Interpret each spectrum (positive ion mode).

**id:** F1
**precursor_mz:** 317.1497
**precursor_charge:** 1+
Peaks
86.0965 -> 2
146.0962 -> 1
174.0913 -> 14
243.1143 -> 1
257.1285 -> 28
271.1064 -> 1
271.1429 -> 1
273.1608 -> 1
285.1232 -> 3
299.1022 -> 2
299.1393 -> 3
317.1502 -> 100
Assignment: The ion is C17H21N2O4+. Confidence 0.99. Observed at 4.5 min.
Peak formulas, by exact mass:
- 86.0965 = C5H12N+
- 146.0962 = C10H12N+
- 174.0913 = C11H12NO+
- 257.1285 = C15H17N2O2+
- 285.1232 = C16H17N2O3+
- 299.1393 = C17H19N2O3+
- 317.1502 = precursor

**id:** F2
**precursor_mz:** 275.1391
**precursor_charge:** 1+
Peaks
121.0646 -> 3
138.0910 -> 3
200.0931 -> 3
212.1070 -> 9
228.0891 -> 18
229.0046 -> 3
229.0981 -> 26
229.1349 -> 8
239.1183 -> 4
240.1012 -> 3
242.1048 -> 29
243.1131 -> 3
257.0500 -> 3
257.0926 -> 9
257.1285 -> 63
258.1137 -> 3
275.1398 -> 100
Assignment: Ion C15H19N2O3+, likely [M+H]+ of C15H18N2O3; structure open. Confidence 0.90. Observed at 4.5 min.
Peak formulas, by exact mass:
- 121.0646 = C8H9O+
- 138.0910 = C8H12NO+
- 212.1070 = C14H14NO+
- 228.0891 = C13H12N2O2+•
- 239.1183 = C15H15N2O+
- 240.1012 = C15H14NO2+
- 242.1048 = C14H14N2O2+•
- 243.1131 = C14H15N2O2+
- 257.1285 = C15H17N2O2+
- 275.1398 = precursor

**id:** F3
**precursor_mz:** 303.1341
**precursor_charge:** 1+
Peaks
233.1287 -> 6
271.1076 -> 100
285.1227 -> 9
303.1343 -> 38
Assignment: Ion C16H19N2O4+, likely [M+H]+ of C16H18N2O4; structure open. Confidence 0.77. Observed at 4.5 min.
Peak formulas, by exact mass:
- 233.1287 = C13H17N2O2+
- 271.1076 = C15H15N2O3+
- 285.1227 = C16H17N2O3+
- 303.1343 = precursor

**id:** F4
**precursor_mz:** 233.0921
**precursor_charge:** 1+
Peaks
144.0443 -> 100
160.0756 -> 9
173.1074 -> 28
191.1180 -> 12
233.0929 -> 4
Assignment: Ion C12H13N2O3+, likely [M+H]+ of C12H12N2O3; structure open. Confidence 0.97. Observed at 4.7 min.
Peak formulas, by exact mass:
- 144.0443 = C9H6NO+
- 160.0756 = C10H10NO+
- 233.0929 = precursor

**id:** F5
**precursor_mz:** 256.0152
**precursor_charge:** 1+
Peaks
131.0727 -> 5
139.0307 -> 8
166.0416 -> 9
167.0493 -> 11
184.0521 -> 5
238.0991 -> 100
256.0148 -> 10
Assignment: Unassigned. Observed at 4.7 min.

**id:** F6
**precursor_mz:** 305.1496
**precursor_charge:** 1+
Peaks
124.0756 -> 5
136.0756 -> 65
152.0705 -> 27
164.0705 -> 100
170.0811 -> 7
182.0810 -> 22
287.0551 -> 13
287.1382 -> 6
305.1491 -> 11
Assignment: The ion is C16H21N2O4+. Likely class: Pyridines and derivatives. Confidence 1.00. Observed at 4.8 min.
Peak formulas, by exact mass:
- 124.0756 = C7H10NO+
- 136.0756 = C8H10NO+
- 152.0705 = C8H10NO2+
- 164.0705 = C9H10NO2+
- 170.0811 = C8H12NO3+
- 182.0810 = C9H12NO3+
- 287.1382 = C16H19N2O3+
- 305.1491 = precursor

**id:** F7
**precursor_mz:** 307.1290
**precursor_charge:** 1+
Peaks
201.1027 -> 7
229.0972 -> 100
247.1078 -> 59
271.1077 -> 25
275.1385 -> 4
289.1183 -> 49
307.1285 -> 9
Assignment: Ion C15H19N2O5+, likely [M+H]+ of C15H18N2O5; structure open. Confidence 0.81. Observed at 4.8 min.
Peak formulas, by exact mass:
- 201.1027 = C12H13N2O+
- 229.0972 = C13H13N2O2+
- 247.1078 = C13H15N2O3+
- 271.1077 = C15H15N2O3+
- 289.1183 = C15H17N2O4+
- 307.1285 = precursor

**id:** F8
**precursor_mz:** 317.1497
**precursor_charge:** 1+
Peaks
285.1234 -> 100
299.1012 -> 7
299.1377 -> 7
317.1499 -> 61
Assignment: Ion C17H21N2O4+, likely [M+H]+ of C17H20N2O4; structure open. Confidence 0.72. Observed at 4.8 min.
Peak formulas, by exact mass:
- 285.1234 = C16H17N2O3+
- 317.1499 = precursor

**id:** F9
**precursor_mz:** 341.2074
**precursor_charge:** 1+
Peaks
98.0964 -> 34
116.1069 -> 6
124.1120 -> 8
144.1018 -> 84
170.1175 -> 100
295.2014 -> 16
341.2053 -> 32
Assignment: Perindoprilat, CCCC(NC(C)C(=O)N1C(C(=O)O)CC2CCCCC21)C(=O)O or a close isomer (C17H28N2O5, [M+H]+). Likely class: Carboxylic acids and derivatives. Confidence 0.96. Observed at 4.9 min.
Chance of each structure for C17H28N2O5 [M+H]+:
- Perindoprilat, CCCC(NC(C)C(=O)N1C(C(=O)O)CC2CCCCC21)C(=O)O (0.96)
- none of these (0.04)
Peak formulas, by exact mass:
- 98.0964 = C6H12N+
- 116.1069 = C6H14NO+
- 124.1120 = C8H14N+
- 144.1018 = C7H14NO2+
- 170.1175 = C9H16NO2+
- 295.2014 = C16H27N2O3+
- 341.2053 = precursor

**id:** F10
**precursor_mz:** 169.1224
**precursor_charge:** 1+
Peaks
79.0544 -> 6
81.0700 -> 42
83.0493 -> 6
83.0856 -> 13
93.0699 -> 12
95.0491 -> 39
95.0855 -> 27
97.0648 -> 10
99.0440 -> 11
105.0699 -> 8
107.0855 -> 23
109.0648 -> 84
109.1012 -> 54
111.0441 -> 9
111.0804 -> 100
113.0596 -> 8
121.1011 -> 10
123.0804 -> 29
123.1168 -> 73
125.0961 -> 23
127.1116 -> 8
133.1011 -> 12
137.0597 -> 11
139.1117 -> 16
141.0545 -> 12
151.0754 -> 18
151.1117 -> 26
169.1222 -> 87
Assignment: The ion is C10H17O2+. Confidence 1.00. Observed at 4.9 min.
Peak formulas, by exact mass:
- 79.0544 = C6H7+
- 81.0700 = C6H9+
- 83.0493 = C5H7O+
- 83.0856 = C6H11+
- 93.0699 = C7H9+
- 95.0491 = C6H7O+
- 95.0855 = C7H11+
- 97.0648 = C6H9O+
- 99.0440 = C5H7O2+
- 105.0699 = C8H9+
- 107.0855 = C8H11+
- 109.0648 = C7H9O+
- 109.1012 = C8H13+
- 111.0441 = C6H7O2+
- 111.0804 = C7H11O+
- 113.0596 = C6H9O2+
- 123.0804 = C8H11O+
- 123.1168 = C9H15+
- 125.0961 = C8H13O+
- 127.1116 = C8H15O+
- 139.1117 = C9H15O+
- 151.1117 = C10H15O+
- 169.1222 = precursor

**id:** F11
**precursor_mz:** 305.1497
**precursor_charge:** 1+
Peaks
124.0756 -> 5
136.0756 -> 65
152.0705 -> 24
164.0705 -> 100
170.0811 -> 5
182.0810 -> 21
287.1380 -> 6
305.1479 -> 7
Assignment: The ion is C16H21N2O4+. Likely class: Pyridines and derivatives. Confidence 1.00. Observed at 4.9 min.
Peak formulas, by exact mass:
- 124.0756 = C7H10NO+
- 136.0756 = C8H10NO+
- 152.0705 = C8H10NO2+
- 164.0705 = C9H10NO2+
- 170.0811 = C8H12NO3+
- 182.0810 = C9H12NO3+
- 287.1380 = C16H19N2O3+
- 305.1479 = precursor

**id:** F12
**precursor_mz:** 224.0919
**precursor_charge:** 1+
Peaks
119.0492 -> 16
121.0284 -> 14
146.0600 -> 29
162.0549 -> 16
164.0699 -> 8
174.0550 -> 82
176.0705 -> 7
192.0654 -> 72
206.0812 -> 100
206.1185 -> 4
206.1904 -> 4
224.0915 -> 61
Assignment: Ion C11H14NO4+, likely [M+H]+ of C11H13NO4; structure open. Confidence 0.95. Observed at 4.9 min.
Chance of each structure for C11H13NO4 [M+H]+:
- COC(=O)C1=CNC2OCC3(O)C=CC1C23 (0.23)
- COC(=O)C(CO)N=Cc1ccc(O)cc1 (0.09)
- COC(=O)C(CO)N=Cc1ccccc1O (0.05)
- none of these (0.63)
Peak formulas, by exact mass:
- 119.0492 = C8H7O+
- 121.0284 = C7H5O2+
- 146.0600 = C9H8NO+
- 162.0549 = C9H8NO2+
- 164.0699 = C9H10NO2+
- 174.0550 = C10H8NO2+
- 176.0705 = C10H10NO2+
- 192.0654 = C10H10NO3+
- 206.0812 = C11H12NO3+
- 224.0915 = precursor

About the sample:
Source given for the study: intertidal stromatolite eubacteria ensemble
Mass spectrometer: Q Exactive
Study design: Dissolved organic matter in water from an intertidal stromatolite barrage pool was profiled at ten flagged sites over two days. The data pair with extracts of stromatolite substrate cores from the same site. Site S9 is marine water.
Run details: method: C18 reverse phase, positive ESI, Q Exactive; site: S8; setting: stromatolite barrage pool; material: pool water (dissolved organic matter); extract: methanol (100%)
Dataset: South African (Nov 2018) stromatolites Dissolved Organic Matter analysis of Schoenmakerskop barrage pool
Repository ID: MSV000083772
